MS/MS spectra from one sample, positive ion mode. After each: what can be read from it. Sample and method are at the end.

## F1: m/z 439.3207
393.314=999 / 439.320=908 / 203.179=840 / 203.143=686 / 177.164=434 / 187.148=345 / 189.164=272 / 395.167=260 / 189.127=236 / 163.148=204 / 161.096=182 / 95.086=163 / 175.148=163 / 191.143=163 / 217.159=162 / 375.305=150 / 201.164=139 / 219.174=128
The ion is C29H43O3+. Estimated probability 1.00. RT = 5.5 min

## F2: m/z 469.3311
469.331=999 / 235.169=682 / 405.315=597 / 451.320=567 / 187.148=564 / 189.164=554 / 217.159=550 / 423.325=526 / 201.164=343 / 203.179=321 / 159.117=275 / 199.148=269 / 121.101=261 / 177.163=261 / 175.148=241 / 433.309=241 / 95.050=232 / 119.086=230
The ion is C30H45O4+. Likely class: Prenol lipids. Estimated probability 1.00. RT = 5.5 min

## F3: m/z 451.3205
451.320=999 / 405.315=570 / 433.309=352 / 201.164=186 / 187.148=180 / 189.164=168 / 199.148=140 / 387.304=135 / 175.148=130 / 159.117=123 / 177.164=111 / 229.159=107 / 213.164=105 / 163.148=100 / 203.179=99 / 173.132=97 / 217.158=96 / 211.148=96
Formula C30H42O3, ion [M+H]+. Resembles Dysolenticin B (CC(C)=CC1C=C(C2CCC3(C)C4=CCC5C(C)(C)C(=O)CCC5(C)C4CCC23C)C(=O)O1) but not peak for peak; possibly an isomer. Compound class: Prenol lipids. Possibly an in-source product of F2. RT = 5.5 min

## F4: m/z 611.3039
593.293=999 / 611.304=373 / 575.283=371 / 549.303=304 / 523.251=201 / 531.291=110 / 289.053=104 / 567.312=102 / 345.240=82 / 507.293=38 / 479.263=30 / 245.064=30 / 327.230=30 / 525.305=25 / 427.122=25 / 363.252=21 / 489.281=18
Ion C29H48NaO12+, likely [M+Na]+ of C29H48O12; structure open. Likely class: Prenol lipids. Estimated probability 0.96. RT = 5.5 min

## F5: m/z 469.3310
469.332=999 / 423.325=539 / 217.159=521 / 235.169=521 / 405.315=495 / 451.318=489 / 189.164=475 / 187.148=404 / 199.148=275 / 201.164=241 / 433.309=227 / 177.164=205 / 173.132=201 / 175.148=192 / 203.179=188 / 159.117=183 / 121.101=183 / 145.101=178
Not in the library, but it fragments like Dysolenticin B (CC(C)=CC1C=C(C2CCC3(C)C4=CCC5C(C)(C)C(=O)CCC5(C)C4CCC23C)C(=O)O1) offset by +18.0106 = +H2O. Ion formula C30H45O4+. The formula is firmer than the structure. RT = 5.5 min

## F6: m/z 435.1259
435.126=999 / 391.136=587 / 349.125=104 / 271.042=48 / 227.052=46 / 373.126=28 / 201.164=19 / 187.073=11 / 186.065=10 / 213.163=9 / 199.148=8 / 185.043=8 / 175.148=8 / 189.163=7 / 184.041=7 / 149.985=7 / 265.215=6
Ion C19H24NaO10+, likely [M+Na]+ of C19H24O10; structure open. Estimated probability 0.98. RT = 5.5 min.
Structure candidates for C19H24O10 [M+Na]+, most likely first: C=CCc1ccc(OC2OC(COC(=O)CC(=O)O)C(O)C(O)C2O)c(OC)c1, p=45% | something else, p=55%

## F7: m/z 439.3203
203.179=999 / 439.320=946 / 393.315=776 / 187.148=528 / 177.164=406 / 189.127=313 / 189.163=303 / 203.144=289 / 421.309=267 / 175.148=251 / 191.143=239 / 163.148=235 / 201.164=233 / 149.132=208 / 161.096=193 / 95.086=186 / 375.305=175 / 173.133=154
The ion is C29H43O3+. Estimated probability 1.00. RT = 5.5 min

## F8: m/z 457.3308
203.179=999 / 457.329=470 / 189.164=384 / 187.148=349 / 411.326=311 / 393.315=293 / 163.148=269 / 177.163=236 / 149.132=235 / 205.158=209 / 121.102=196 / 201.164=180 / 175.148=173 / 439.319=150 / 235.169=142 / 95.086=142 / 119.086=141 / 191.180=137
Ion C29H45O4+, likely [M+H]+ of C29H44O4; structure open. Likely class: Prenol lipids. Estimated probability 0.73. RT = 5.5 min

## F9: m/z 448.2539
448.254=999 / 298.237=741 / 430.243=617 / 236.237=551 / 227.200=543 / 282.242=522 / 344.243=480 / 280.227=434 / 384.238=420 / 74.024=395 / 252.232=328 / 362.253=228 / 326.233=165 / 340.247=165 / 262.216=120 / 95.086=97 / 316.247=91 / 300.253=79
Ion C21H38NO9+, likely [M+H]+ of C21H37NO9; structure open. Likely class: Carboxylic acids and derivatives. Estimated probability 0.96. RT = 5.5 min

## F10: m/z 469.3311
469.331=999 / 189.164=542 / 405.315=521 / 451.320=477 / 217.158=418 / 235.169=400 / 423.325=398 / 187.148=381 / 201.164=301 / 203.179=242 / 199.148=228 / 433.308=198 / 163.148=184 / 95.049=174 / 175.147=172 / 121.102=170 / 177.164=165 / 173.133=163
The ion is C30H45O4+. Likely class: Prenol lipids. Estimated probability 1.00. RT = 5.5 min

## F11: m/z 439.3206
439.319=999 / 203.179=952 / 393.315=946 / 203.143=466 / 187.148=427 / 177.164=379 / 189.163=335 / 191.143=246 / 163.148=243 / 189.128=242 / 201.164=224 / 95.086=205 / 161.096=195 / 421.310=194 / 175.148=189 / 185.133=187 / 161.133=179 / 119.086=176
The ion is C29H43O3+. Estimated probability 1.00. RT = 5.5 min

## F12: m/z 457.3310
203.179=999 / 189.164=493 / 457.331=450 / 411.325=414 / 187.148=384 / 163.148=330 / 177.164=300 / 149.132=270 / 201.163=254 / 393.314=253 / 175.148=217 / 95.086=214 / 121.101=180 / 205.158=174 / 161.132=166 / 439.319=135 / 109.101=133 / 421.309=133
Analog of Maslinic acid (CC1(C)CCC2(C(=O)O)CCC3(C)C(=CCC4C5(C)CC(O)C(O)C(C)(C)C5CCC43C)C2C1); mass difference -16.0313, -CH4. Likely C29H44O4, observed as [M+H]+. Treat the relationship as a lead only. RT = 5.5 min

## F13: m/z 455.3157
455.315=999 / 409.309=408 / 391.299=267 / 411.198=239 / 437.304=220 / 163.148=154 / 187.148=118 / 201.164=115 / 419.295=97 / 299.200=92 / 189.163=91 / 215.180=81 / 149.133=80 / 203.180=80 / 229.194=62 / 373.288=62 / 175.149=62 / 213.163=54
The ion is C29H43O4+. Estimated probability 1.00. RT = 5.5 min

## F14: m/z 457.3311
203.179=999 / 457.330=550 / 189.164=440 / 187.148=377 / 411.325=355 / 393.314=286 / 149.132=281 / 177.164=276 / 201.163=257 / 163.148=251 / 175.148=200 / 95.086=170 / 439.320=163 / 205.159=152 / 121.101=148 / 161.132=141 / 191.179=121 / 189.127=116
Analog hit: Maslinic acid | CC1(C)CCC2(C(=O)O)CCC3(C)C(=CCC4C5(C)CC(O)C(O)C(C)(C)C5CCC43C)C2C1 | [M+H]+ | delta -16.0313 | -CH4. That gives C29H44O4 ([M+H]+). The scaffold is a hypothesis. RT = 5.6 min

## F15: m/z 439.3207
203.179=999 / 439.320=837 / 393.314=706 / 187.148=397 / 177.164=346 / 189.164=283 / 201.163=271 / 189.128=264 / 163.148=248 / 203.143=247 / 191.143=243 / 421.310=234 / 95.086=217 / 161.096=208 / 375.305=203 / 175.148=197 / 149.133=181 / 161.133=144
The ion is C29H43O3+. Estimated probability 1.00. RT = 5.6 min

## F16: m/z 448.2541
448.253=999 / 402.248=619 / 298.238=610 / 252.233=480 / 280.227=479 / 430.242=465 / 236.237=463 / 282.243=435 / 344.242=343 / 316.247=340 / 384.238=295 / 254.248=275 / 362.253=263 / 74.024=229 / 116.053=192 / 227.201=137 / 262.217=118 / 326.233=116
Ion C21H38NO9+, likely [M+H]+ of C21H37NO9; structure open. Likely class: Carboxylic acids and derivatives. Estimated probability 0.96. RT = 5.6 min

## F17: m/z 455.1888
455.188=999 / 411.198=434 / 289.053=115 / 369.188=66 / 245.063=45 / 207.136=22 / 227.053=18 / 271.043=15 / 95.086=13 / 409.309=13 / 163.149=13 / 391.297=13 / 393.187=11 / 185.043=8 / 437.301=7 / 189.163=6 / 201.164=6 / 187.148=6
Ion C20H32NaO10+, likely [M+Na]+ of C20H32O10; structure open. Estimated probability 0.93. RT = 5.6 min

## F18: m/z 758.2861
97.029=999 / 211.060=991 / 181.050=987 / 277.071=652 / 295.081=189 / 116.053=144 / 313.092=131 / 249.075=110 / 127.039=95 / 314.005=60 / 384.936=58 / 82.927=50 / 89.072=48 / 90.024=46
Ion C34H48NO18+, likely [M+NH4]+ of C34H44O18; structure open. Likely class: Tannins. Estimated probability 0.90. RT = 5.6 min

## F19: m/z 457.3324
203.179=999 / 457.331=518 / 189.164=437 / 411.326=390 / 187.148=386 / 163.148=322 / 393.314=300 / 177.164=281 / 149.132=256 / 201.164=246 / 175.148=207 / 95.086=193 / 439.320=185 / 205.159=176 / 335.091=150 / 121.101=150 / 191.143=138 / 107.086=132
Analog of Maslinic acid (CC1(C)CCC2(C(=O)O)CCC3(C)C(=CCC4C5(C)CC(O)C(O)C(C)(C)C5CCC43C)C2C1); mass difference -16.0313, -CH4. Ion C29H45O4+, neutral C29H44O4. Treat the relationship as a lead only. RT = 5.6 min

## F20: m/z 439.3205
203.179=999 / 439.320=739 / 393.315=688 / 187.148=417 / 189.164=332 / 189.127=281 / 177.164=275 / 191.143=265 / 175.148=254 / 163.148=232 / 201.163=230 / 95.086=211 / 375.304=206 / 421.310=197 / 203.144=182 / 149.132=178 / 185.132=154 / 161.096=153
The ion is C29H43O3+. Estimated probability 1.00. RT = 5.6 min

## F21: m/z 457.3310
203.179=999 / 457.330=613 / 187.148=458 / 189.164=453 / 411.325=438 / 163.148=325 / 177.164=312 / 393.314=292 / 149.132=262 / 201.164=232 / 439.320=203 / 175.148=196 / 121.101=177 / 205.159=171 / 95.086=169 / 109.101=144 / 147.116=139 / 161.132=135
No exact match. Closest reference: Maslinic acid, CC1(C)CCC2(C(=O)O)CCC3(C)C(=CCC4C5(C)CC(O)C(O)C(C)(C)C5CCC43C)C2C1 ([M+H]+ 473.3625), shifted by -16.0313 (-CH4). Likely C29H44O4, observed as [M+H]+. Treat the relationship as a lead only. RT = 5.6 min

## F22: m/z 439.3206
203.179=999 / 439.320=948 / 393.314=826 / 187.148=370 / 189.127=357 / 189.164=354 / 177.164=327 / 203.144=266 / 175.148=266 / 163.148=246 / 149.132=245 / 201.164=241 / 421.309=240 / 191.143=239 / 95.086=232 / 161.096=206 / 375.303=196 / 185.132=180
The ion is C29H43O3+. Estimated probability 1.00. RT = 5.6 min

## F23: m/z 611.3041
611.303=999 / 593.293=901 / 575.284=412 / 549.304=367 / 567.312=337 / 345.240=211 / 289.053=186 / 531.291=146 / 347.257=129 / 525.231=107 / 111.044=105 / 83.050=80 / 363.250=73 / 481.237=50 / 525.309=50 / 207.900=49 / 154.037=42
Ion C29H48NaO12+, likely [M+Na]+ of C29H48O12; structure open. Estimated probability 0.93. RT = 5.6 min

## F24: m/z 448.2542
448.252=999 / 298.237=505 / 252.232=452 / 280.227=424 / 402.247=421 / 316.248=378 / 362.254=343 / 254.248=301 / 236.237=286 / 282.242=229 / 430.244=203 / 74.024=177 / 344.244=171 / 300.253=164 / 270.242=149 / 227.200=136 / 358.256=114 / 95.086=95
Ion C21H38NO9+, likely [M+H]+ of C21H37NO9; structure open. Likely class: Carboxylic acids and derivatives. Estimated probability 0.96. RT = 5.6 min

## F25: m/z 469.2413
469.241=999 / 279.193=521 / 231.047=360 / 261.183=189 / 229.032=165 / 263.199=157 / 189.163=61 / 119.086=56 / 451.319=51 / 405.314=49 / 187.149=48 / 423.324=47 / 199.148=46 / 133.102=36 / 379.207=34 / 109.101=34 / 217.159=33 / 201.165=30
Ion C22H38NaO9+, likely [M+Na]+ of C22H38O9; structure open. Estimated probability 0.93. RT = 5.6 min

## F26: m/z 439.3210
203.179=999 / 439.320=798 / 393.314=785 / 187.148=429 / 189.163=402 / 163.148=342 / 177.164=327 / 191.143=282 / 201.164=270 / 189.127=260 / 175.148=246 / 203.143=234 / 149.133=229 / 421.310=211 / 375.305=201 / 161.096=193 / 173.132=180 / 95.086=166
The ion is C29H43O3+. Estimated probability 1.00. RT = 5.6 min

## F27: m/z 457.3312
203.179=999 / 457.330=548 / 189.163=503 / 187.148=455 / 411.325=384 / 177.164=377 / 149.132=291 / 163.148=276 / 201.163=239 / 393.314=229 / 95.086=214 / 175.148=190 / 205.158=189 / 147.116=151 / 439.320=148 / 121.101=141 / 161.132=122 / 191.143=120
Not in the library, but it fragments like Maslinic acid (CC1(C)CCC2(C(=O)O)CCC3(C)C(=CCC4C5(C)CC(O)C(O)C(C)(C)C5CCC43C)C2C1) offset by -16.0313 = -CH4. So [M+H]+ of C29H44O4. Treat the relationship as a lead only. RT = 5.7 min

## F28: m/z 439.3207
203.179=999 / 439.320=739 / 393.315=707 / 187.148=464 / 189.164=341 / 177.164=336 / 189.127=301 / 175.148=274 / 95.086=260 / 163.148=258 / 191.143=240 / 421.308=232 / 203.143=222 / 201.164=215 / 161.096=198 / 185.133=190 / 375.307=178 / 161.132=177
The ion is C29H43O3+. Estimated probability 1.00. RT = 5.7 min

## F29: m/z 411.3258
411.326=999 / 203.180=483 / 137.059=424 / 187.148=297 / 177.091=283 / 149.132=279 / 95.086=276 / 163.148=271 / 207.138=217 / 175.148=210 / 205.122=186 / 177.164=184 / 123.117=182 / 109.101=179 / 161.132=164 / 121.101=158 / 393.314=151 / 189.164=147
The ion is C28H43O2+. Estimated probability 0.99. RT = 5.7 min

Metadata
Species: Rotheca myricoides
Mass spectrometer: Orbitrap Fusion
Setting: botanical garden, adult live plants
Material: stem
Title: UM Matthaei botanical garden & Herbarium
Keywords: Plant peptides
